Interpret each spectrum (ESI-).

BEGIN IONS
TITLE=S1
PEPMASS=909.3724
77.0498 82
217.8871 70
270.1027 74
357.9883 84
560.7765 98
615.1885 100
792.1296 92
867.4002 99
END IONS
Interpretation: No annotation.

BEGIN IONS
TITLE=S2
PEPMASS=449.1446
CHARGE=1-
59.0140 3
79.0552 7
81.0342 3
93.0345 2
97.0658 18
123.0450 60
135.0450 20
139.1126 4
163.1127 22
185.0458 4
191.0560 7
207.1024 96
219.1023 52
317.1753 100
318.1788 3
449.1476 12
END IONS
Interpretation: Level 4: C22H26O10 | [M-H]-.
Peak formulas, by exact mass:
  m/z 449.1476 C22H25O10- (precursor)
  m/z 317.1753 C19H25O4-
  m/z 219.1023 C13H15O3-
  m/z 207.1024 C12H15O3-
  m/z 191.0560 C7H11O6-
  m/z 163.1127 C11H15O-
  m/z 139.1126 C9H15O-
  m/z 135.0450 C8H7O2-
  m/z 123.0450 C7H7O2-
  m/z 97.0658 C6H9O-
  m/z 79.0552 C6H7-

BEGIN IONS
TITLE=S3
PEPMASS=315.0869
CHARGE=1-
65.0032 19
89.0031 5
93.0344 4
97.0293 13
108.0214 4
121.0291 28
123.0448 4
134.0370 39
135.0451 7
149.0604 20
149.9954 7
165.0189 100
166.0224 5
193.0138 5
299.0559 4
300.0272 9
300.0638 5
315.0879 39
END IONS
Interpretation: Level 3: related to the [M-H]- ion of 5,7-dihydroxy-2-(4-hydroxy-3-methoxyphenyl)-2,3-dihydrochromen-4-one, COc1cc(C2CC(=O)c3c(O)cc(O)cc3O2)ccc1O, with +CH2 (+14.0157 Da). So [M-H]- of C17H16O6. The link is tentative.
Peak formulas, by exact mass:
  m/z 315.0879 C17H15O6- (precursor)
  m/z 299.0559 C16H11O6- (loss of CH4)
  m/z 165.0189 C8H5O4-
  m/z 149.0604 C9H9O2-
  m/z 135.0451 C8H7O2-
  m/z 134.0370 C8H6O2-•
  m/z 123.0448 C7H7O2-
  m/z 121.0291 C7H5O2-
  m/z 97.0293 C5H5O2-
  m/z 65.0032 C4HO-

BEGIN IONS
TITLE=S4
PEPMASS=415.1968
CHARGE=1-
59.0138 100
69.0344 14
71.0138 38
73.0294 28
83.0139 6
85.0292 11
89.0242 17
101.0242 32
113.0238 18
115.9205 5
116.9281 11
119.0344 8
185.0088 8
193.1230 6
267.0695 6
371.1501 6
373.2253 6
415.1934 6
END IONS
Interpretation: Ion C20H31O9-, likely [M-H]- of C20H32O9; structure open.
Peak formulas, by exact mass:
  m/z 415.1934 C20H31O9- (precursor)
  m/z 193.1230 C12H17O2-
  m/z 185.0088 C7H5O6-
  m/z 119.0344 C4H7O4-
  m/z 113.0238 C5H5O3-
  m/z 101.0242 C4H5O3-
  m/z 89.0242 C3H5O3-
  m/z 85.0292 C4H5O2-
  m/z 83.0139 C4H3O2-
  m/z 73.0294 C3H5O2-
  m/z 71.0138 C3H3O2-
  m/z 69.0344 C4H5O-
  m/z 59.0138 C2H3O2-

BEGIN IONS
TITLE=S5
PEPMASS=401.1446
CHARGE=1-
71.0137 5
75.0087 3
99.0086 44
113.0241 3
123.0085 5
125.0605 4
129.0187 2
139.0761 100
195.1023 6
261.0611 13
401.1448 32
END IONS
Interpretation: The ion is C18H25O10-. Class: Organooxygen compounds.
Peak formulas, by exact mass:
  m/z 401.1448 C18H25O10- (precursor)
  m/z 261.0611 C10H13O8-
  m/z 195.1023 C11H15O3-
  m/z 139.0761 C8H11O2-
  m/z 99.0086 C4H3O3-
  m/z 71.0137 C3H3O2-

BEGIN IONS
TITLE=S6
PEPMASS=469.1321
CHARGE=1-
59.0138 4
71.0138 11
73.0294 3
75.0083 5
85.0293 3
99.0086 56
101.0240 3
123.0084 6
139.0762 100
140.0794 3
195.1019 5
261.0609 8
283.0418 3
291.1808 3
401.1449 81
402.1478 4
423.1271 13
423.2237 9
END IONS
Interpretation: The ion is C19H26NaO12-. Another ion of the same compound would help confirm this.
Peak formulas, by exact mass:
  m/z 423.1271 C18H24NaO10- (loss of CH2O2)
  m/z 401.1449 C18H25O10- (loss of CHNaO2)
  m/z 261.0609 C10H13O8-
  m/z 195.1019 C11H15O3-
  m/z 139.0762 C8H11O2-
  m/z 99.0086 C4H3O3-
  m/z 75.0083 C2H3O3-
  m/z 71.0138 C3H3O2-

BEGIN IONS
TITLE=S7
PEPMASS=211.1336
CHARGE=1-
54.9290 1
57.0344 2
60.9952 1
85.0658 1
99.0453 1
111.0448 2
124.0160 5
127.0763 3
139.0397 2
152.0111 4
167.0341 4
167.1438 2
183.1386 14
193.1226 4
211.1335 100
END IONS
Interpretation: The ion is C12H19O3-.
Peak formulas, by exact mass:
  m/z 211.1335 C12H19O3- (precursor)
  m/z 193.1226 C12H17O2- (loss of H2O)
  m/z 183.1386 C11H19O2- (loss of CO)
  m/z 167.1438 C11H19O- (loss of CO2)
  m/z 139.0397 C7H7O3- (loss of C5H12)
  m/z 127.0763 C7H11O2- (loss of C5H8O)
  m/z 111.0448 C6H7O2-
  m/z 99.0453 C5H7O2-
  m/z 85.0658 C5H9O-
  m/z 57.0344 C3H5O-

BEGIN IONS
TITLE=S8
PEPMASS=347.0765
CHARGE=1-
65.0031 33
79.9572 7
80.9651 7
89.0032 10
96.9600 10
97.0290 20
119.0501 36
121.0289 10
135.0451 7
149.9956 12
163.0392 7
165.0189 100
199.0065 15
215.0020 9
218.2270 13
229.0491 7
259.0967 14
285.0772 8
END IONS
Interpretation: Ion C17H15O8-, likely [M-H]- of C17H16O8; structure open.
Peak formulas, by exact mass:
  m/z 285.0772 C16H13O5- (loss of CH2O3)
  m/z 259.0967 C15H15O4- (loss of C2O4)
  m/z 165.0189 C8H5O4-
  m/z 163.0392 C9H7O3-
  m/z 135.0451 C8H7O2-
  m/z 121.0289 C7H5O2-
  m/z 119.0501 C8H7O-
  m/z 97.0290 C5H5O2-
  m/z 65.0031 C4HO-
